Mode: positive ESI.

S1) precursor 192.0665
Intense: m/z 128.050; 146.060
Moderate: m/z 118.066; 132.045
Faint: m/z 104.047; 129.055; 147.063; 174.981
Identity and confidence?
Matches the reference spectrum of (2-oxo-2,3-dihydro-1H-indol-3-yl)acetic acid. Formula C10H9NO3, ion [M+H]+, structure O=C(O)CC1C(O)=Nc2ccccc21. A positional isomer or stereoisomer could give the same spectrum. Compound class: Organoheterocyclic compounds / Indoles and derivatives. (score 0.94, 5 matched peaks). RT = 2.5 min.
Peak formulas, by exact mass: 118.066 C8H8N+; 128.050 C9H6N+; 132.045 C8H6NO+ from *C1C(O)=Nc2ccccc21; 146.060 C9H8NO+

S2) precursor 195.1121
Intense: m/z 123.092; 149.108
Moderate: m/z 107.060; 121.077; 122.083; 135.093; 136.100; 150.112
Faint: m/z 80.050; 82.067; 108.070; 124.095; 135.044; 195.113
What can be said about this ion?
Ion C10H15N2O2+, likely [M+H]+ of C10H14N2O2; structure open. Class: Diazines. RT = 2.6 min.
Peak formulas, by exact mass: 107.060 C6H7N2+; 121.077 C7H9N2+; 122.083 C7H10N2+•; 123.092 C7H11N2+; 135.044 C8H7O2+; 135.093 C8H11N2+; 136.100 C8H12N2+•; 149.108 C9H13N2+; 195.113 C10H15N2O2+ (precursor)
Candidates for C10H14N2O2 [M+H]+, with the chance of each: 0.10 4-(5,6-dimethylpyrazin-2-yl)butanoic acid, Cc1ncc(CCCC(=O)O)nc1C; 0.07 Cc1cnc(C)c(CCCC(=O)O)n1 (in silico); 0.04 Cc1cnc(CCCC(=O)O)c(C)n1 (in silico); 0.79 other

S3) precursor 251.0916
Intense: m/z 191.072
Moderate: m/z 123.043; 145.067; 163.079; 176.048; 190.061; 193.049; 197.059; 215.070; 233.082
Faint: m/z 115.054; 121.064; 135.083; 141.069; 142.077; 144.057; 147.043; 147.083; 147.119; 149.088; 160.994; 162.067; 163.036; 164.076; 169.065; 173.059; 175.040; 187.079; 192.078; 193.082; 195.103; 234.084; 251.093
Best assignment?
Ion C13H15O5+, likely [M+H]+ of C13H14O5; structure open. RT = 2.7 min.
Peak formulas, by exact mass: 141.069 C11H9+; 169.065 C12H9O+; 173.059 C11H9O2+; 175.040 C10H7O3+; 176.048 C10H8O3+•; 191.072 C11H11O3+; 193.049 C10H9O4+; 197.059 C13H9O2+; 215.070 C13H11O3+; 233.082 C13H13O4+; 251.093 C13H15O5+ (precursor)
Candidates for C13H14O5 [M+H]+, with the chance of each: 0.12 CC(=O)CC1(O)CC(=O)c2c(O)cc(O)cc2C1; 0.06 CC(=O)C1c2cc(O)cc(O)c2C(=O)CC1(C)O; 0.04 6,7-dimethoxy-3-(2-oxopropyl)-3H-2-benzofuran-1-one, COc1ccc2c(c1OC)C(=O)OC2CC(C)=O; 0.78 other

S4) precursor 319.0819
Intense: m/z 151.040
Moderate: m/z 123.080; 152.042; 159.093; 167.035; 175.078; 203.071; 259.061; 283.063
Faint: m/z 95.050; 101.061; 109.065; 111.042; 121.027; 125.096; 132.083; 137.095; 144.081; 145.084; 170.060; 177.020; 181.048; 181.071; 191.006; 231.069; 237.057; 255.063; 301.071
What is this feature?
Ion C16H15O7+, likely [M+H]+ of C16H14O7; structure open. RT = 2.9 min.
Peak formulas, by exact mass: 95.050 C6H7O+; 109.065 C7H9O+; 123.080 C8H11O+; 151.040 C8H7O3+; 167.035 C8H7O4+; 177.020 C9H5O4+; 203.071 C12H11O3+; 237.057 C15H9O3+; 259.061 C14H11O5+; 301.071 C16H13O6+
Candidates for C16H14O7 [M+H]+, with the chance of each: 0.29 Octoketide 4b, Cc1cc(O)cc2c1C(=O)CC(O)(Cc1cc(=O)cc(O)o1)O2; 0.07 Cc1cc(O)cc(O)c1C(=O)Cc1cc(O)cc(O)c1C(=O)O (in silico); 0.64 other

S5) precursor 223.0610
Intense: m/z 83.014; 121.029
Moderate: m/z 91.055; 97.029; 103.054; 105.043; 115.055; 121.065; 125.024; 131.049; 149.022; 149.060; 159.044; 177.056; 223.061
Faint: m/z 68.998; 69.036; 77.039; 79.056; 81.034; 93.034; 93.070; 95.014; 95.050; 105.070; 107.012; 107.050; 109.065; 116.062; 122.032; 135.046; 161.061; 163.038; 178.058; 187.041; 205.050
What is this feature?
Ion C11H11O5+, likely [M+H]+ of C11H10O5; structure open. RT = 2.9 min.
Peak formulas, by exact mass: 68.998 C3HO2+; 77.039 C6H5+; 83.014 C4H3O2+; 91.055 C7H7+; 93.034 C6H5O+; 93.070 C7H9+; 95.050 C6H7O+; 97.029 C5H5O2+; 103.054 C8H7+; 105.070 C8H9+; 115.055 C9H7+; 121.029 C7H5O2+; 121.065 C8H9O+; 125.024 C6H5O3+; 131.049 C9H7O+; 135.046 C8H7O2+; 149.060 C9H9O2+; 159.044 C10H7O2+; 161.061 C10H9O2+; 177.056 C10H9O3+; 205.050 C11H9O4+; 223.061 C11H11O5+ (precursor)

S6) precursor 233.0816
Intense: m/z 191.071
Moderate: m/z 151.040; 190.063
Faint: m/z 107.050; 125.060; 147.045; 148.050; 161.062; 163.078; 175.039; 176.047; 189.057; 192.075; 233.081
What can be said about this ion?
Ion formula C13H13O4+; adduct and structure open. Class: Benzopyrans. May be an in-source fragment. RT = 3.1 min.
Peak formulas, by exact mass: 151.040 C8H7O3+; 175.039 C10H7O3+; 190.063 C11H10O3+•; 191.071 C11H11O3+; 233.081 C13H13O4+ (precursor)

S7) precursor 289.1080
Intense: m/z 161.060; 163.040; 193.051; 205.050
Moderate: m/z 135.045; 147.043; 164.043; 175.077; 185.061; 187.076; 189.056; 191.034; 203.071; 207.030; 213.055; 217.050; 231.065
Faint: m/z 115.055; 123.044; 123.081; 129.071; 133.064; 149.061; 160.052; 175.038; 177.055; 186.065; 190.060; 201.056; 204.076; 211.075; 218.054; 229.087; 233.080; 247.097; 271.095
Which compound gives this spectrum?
Ion C16H17O5+, likely [M+H]+ of C16H16O5; structure open. RT = 3.2 min.
Peak formulas, by exact mass: 115.055 C9H7+; 123.081 C8H11O+; 129.071 C10H9+; 133.064 C9H9O+; 135.045 C8H7O2+; 147.043 C9H7O2+; 149.061 C9H9O2+; 161.060 C10H9O2+; 163.040 C9H7O3+; 175.077 C11H11O2+; 177.055 C10H9O3+; 185.061 C12H9O2+; 187.076 C12H11O2+; 189.056 C11H9O3+; 191.034 C10H7O4+; 193.051 C10H9O4+; 201.056 C12H9O3+; 203.071 C12H11O3+; 205.050 C11H9O4+; 207.030 C10H7O5+; 211.075 C14H11O2+; 213.055 C13H9O3+; 217.050 C12H9O4+; 229.087 C14H13O3+; 231.065 C13H11O4+; 233.080 C13H13O4+; 247.097 C14H15O4+; 271.095 C16H15O4+
Candidates for C16H16O5 [M+H]+, with the chance of each: 0.20 CC(=O)CCCC=Cc1cc2cc(O)cc(O)c2c(=O)o1 (in silico); 0.80 other

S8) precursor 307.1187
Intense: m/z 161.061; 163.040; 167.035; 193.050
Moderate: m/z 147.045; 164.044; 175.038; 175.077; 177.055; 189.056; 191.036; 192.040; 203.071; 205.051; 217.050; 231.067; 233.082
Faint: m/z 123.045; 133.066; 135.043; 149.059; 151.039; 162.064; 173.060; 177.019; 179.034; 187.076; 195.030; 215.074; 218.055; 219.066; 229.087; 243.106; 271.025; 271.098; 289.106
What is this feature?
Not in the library, but it fragments like 5,13,15-trihydroxy-9-methyl-10-oxabicyclo[10.4.0]hexadeca-1(12),13,15-triene-3,11-dione (CC1CCCC(O)CC(=O)Cc2cc(O)cc(O)c2C(=O)O1) offset by -2.0157 = -H2. Formula C16H18O6, [M+H]+. The scaffold is a hypothesis. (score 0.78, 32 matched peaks). RT = 3.2 min.
Peak formulas, by exact mass: 147.045 C9H7O2+; 151.039 C8H7O3+; 161.061 C10H9O2+; 163.040 C9H7O3+; 167.035 C8H7O4+; 173.060 C11H9O2+; 175.038 C10H7O3+; 175.077 C11H11O2+; 177.019 C9H5O4+; 177.055 C10H9O3+; 179.034 C9H7O4+; 187.076 C12H11O2+; 189.056 C11H9O3+; 191.036 C10H7O4+; 193.050 C10H9O4+; 195.030 C9H7O5+; 203.071 C12H11O3+; 205.051 C11H9O4+; 217.050 C12H9O4+; 219.066 C12H11O4+; 231.067 C13H11O4+; 271.098 C16H15O4+

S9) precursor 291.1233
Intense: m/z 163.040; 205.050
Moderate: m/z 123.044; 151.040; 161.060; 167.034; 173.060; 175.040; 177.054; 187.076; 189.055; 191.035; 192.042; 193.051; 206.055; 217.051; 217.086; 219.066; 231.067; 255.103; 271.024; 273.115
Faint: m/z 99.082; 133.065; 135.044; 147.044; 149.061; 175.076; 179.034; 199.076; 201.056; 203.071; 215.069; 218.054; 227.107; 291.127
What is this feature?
Ion C16H19O5+, likely [M+H]+ of C16H18O5; structure open. RT = 3.3 min.
Peak formulas, by exact mass: 99.082 C6H11O+; 133.065 C9H9O+; 135.044 C8H7O2+; 147.044 C9H7O2+; 149.061 C9H9O2+; 151.040 C8H7O3+; 161.060 C10H9O2+; 163.040 C9H7O3+; 167.034 C8H7O4+; 173.060 C11H9O2+; 175.040 C10H7O3+; 175.076 C11H11O2+; 177.054 C10H9O3+; 179.034 C9H7O4+; 187.076 C12H11O2+; 189.055 C11H9O3+; 191.035 C10H7O4+; 192.042 C10H8O4+•; 193.051 C10H9O4+; 199.076 C13H11O2+; 201.056 C12H9O3+; 203.071 C12H11O3+; 205.050 C11H9O4+; 215.069 C13H11O3+; 217.051 C12H9O4+; 217.086 C13H13O3+; 219.066 C12H11O4+; 227.107 C15H15O2+; 231.067 C13H11O4+; 255.103 C16H15O3+; 273.115 C16H17O4+; 291.127 C16H19O5+ (precursor)

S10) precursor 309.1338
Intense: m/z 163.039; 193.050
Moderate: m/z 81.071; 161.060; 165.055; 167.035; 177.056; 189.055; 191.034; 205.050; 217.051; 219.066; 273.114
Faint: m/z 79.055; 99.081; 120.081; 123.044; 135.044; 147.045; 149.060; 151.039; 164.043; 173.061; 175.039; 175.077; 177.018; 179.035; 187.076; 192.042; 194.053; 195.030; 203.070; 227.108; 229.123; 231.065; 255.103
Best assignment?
Neutral formula C16H20O6 ([M+H]+); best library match 5,13,15-trihydroxy-9-methyl-10-oxabicyclo[10.4.0]hexadeca-1(12),13,15-triene-3,11-dione, SMILES C1(=O)Cc2cc(O)cc(O)c2C(=O)OC(C)CCCC(O)C1. Compound class: Phenylpropanoids and polyketides > Macrolides and analogues. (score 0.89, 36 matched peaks). RT = 3.4 min.
Peak formulas, by exact mass: 79.055 C6H7+; 81.071 C6H9+; 135.044 C8H7O2+; 147.045 C9H7O2+; 149.060 C9H9O2+; 151.039 C8H7O3+; 161.060 C10H9O2+; 163.039 C9H7O3+; 165.055 C9H9O3+; 167.035 C8H7O4+; 173.061 C11H9O2+; 175.039 C10H7O3+; 175.077 C11H11O2+; 177.018 C9H5O4+; 177.056 C10H9O3+; 179.035 C9H7O4+; 187.076 C12H11O2+; 189.055 C11H9O3+; 191.034 C10H7O4+; 193.050 C10H9O4+; 195.030 C9H7O5+; 203.070 C12H11O3+; 205.050 C11H9O4+; 219.066 C12H11O4+; 229.123 C15H17O2+; 231.065 C13H11O4+; 255.103 C16H15O3+; 273.114 C16H17O4+

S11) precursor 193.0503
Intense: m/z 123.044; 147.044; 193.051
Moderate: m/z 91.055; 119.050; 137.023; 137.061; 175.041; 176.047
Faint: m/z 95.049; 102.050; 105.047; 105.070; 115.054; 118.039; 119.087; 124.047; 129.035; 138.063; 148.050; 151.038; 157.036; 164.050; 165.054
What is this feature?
Ion formula C10H9O4+; adduct and structure open. RT = 3.6 min.
Peak formulas, by exact mass: 91.055 C7H7+; 95.049 C6H7O+; 119.050 C8H7O+; 129.035 C9H5O+; 137.023 C7H5O3+; 147.044 C9H7O2+; 151.038 C8H7O3+; 165.054 C9H9O3+; 176.047 C10H8O3+•; 193.051 C10H9O4+ (precursor)

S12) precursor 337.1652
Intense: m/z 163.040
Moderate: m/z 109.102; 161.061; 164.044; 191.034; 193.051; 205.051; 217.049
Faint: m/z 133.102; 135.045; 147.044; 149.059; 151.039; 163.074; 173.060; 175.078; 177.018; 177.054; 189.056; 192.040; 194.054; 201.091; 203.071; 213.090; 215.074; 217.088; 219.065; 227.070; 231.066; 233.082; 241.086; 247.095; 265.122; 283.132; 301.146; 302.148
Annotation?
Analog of 5,13,15-trihydroxy-9-methyl-10-oxabicyclo[10.4.0]hexadeca-1(12),13,15-triene-3,11-dione (CC1CCCC(O)CC(=O)Cc2cc(O)cc(O)c2C(=O)O1); mass difference +28.0313, +C2H4. Ion C18H25O6+, neutral C18H24O6. The scaffold is a hypothesis. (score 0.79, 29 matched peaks). RT = 3.7 min.
Peak formulas, by exact mass: 109.102 C8H13+; 133.102 C10H13+; 135.045 C8H7O2+; 147.044 C9H7O2+; 151.039 C8H7O3+; 161.061 C10H9O2+; 163.040 C9H7O3+; 173.060 C11H9O2+; 177.018 C9H5O4+; 177.054 C10H9O3+; 189.056 C11H9O3+; 191.034 C10H7O4+; 193.051 C10H9O4+; 201.091 C13H13O2+; 203.071 C12H11O3+; 205.051 C11H9O4+; 217.088 C13H13O3+; 219.065 C12H11O4+; 233.082 C13H13O4+; 283.132 C18H19O3+; 301.146 C18H21O4+

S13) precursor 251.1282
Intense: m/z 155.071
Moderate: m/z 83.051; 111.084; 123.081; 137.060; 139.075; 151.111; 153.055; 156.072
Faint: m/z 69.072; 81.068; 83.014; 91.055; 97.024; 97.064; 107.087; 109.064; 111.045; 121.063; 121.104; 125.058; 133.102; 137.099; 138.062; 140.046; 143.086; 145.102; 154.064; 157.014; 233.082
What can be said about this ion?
Ion C14H19O4+, likely [M+H]+ of C14H18O4; structure open. RT = 3.7 min.
Peak formulas, by exact mass: 83.014 C4H3O2+; 91.055 C7H7+; 97.064 C6H9O+; 107.087 C8H11+; 109.064 C7H9O+; 111.045 C6H7O2+; 123.081 C8H11O+; 133.102 C10H13+; 139.075 C8H11O2+; 143.086 C11H11+; 145.102 C11H13+; 151.111 C10H15O+; 153.055 C8H9O3+; 155.071 C8H11O3+

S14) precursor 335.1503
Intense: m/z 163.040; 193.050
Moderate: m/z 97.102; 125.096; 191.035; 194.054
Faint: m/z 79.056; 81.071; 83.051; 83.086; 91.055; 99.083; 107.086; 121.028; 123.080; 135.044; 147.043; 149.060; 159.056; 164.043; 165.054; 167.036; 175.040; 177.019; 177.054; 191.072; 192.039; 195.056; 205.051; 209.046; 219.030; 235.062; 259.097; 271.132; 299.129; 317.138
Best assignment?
Ion C18H23O6+, likely [M+H]+ of C18H22O6; structure open. RT = 3.8 min.
Peak formulas, by exact mass: 79.056 C6H7+; 81.071 C6H9+; 97.102 C7H13+; 107.086 C8H11+; 125.096 C8H13O+; 163.040 C9H7O3+; 175.040 C10H7O3+; 191.035 C10H7O4+; 193.050 C10H9O4+; 259.097 C15H15O4+
Candidates for C18H22O6 [M+H]+, with the chance of each: 0.09 4'-hydroxymonocillin IV, CC1CC=CCCC(O)CC(=O)Cc2cc(O)cc(O)c2C(=O)O1; 0.04 CC1CCC2CCC(CC(=O)Cc3cc(O)cc(O)c3C(=O)O1)O2 (in silico); 0.87 other

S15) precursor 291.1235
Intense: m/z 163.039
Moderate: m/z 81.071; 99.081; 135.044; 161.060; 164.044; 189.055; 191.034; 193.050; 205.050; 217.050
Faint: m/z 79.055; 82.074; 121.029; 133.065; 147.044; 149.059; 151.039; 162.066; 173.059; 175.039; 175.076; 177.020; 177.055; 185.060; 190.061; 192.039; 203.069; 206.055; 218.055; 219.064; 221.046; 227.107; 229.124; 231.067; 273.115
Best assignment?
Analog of 5,13,15-trihydroxy-9-methyl-10-oxabicyclo[10.4.0]hexadeca-1(12),13,15-triene-3,11-dione (CC1CCCC(O)CC(=O)Cc2cc(O)cc(O)c2C(=O)O1); mass difference -18.0106, -H2O. That gives C16H19O5+. Reads as water lost: an anhydro form, or an in-source dehydration ion of the same compound. The scaffold is a hypothesis. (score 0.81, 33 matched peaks). RT = 3.9 min.
Peak formulas, by exact mass: 79.055 C6H7+; 81.071 C6H9+; 121.029 C7H5O2+; 135.044 C8H7O2+; 147.044 C9H7O2+; 149.059 C9H9O2+; 151.039 C8H7O3+; 161.060 C10H9O2+; 163.039 C9H7O3+; 175.039 C10H7O3+; 175.076 C11H11O2+; 177.055 C10H9O3+; 185.060 C12H9O2+; 189.055 C11H9O3+; 191.034 C10H7O4+; 193.050 C10H9O4+; 205.050 C11H9O4+; 217.050 C12H9O4+; 221.046 C11H9O5+; 227.107 C15H15O2+; 229.124 C15H17O2+; 231.067 C13H11O4+; 273.115 C16H17O4+

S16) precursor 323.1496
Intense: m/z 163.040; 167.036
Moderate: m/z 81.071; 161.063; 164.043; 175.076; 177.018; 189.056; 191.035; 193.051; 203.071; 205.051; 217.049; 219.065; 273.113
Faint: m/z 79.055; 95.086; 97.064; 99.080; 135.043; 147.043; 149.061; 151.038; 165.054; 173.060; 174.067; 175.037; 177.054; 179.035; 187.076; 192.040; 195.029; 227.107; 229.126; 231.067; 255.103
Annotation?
Level 3: related to the [M+H]+ ion of 5,13,15-trihydroxy-9-methyl-10-oxabicyclo[10.4.0]hexadeca-1(12),13,15-triene-3,11-dione, CC1CCCC(O)CC(=O)Cc2cc(O)cc(O)c2C(=O)O1, with +CH2 (+14.0157 Da). That gives C17H22O6 ([M+H]+). Most simply one more CH2 (methylated form or homolog), position undetermined. The scaffold is a hypothesis. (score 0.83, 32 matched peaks). RT = 3.9 min.
Peak formulas, by exact mass: 79.055 C6H7+; 81.071 C6H9+; 95.086 C7H11+; 149.061 C9H9O2+; 163.040 C9H7O3+; 165.054 C9H9O3+; 167.036 C8H7O4+; 173.060 C11H9O2+; 175.076 C11H11O2+; 177.018 C9H5O4+; 177.054 C10H9O3+; 179.035 C9H7O4+; 187.076 C12H11O2+; 189.056 C11H9O3+; 191.035 C10H7O4+; 193.051 C10H9O4+; 195.029 C9H7O5+; 203.071 C12H11O3+; 205.051 C11H9O4+; 219.065 C12H11O4+; 255.103 C16H15O3+; 273.113 C16H17O4+

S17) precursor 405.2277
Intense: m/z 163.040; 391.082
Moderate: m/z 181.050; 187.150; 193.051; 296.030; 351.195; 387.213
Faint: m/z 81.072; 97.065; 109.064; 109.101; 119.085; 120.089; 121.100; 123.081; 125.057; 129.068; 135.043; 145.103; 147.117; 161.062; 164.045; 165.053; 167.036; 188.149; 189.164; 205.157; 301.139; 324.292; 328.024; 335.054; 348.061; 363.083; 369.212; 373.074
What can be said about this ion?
Ion C23H33O6+, likely [M+H]+ of C23H32O6; structure open. RT = 4.0 min.
Peak formulas, by exact mass: 97.065 C6H9O+; 123.081 C8H11O+; 163.040 C9H7O3+; 181.050 C9H9O4+; 187.150 C14H19+; 189.164 C14H21+; 193.051 C10H9O4+; 351.195 C23H27O3+

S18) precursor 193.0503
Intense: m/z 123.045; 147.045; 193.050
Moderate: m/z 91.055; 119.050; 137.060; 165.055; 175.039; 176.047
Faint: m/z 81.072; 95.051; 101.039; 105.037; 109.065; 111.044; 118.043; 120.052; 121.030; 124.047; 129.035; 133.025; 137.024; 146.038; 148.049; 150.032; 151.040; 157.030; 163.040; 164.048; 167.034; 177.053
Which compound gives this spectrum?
Ion formula C10H9O4+; adduct and structure open. RT = 4.1 min.
Peak formulas, by exact mass: 91.055 C7H7+; 101.039 C8H5+; 119.050 C8H7O+; 129.035 C9H5O+; 137.024 C7H5O3+; 147.045 C9H7O2+; 165.055 C9H9O3+; 175.039 C10H7O3+; 176.047 C10H8O3+•; 193.050 C10H9O4+ (precursor)

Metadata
Sample origin: Eucasphaeria capensis
Instrument: impact HD
Preparation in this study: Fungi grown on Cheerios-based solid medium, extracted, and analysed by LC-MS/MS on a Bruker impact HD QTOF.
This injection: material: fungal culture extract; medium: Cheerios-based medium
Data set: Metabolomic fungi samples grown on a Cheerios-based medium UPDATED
Tags: Metabolomic, fungi, Microbes, Cheerios
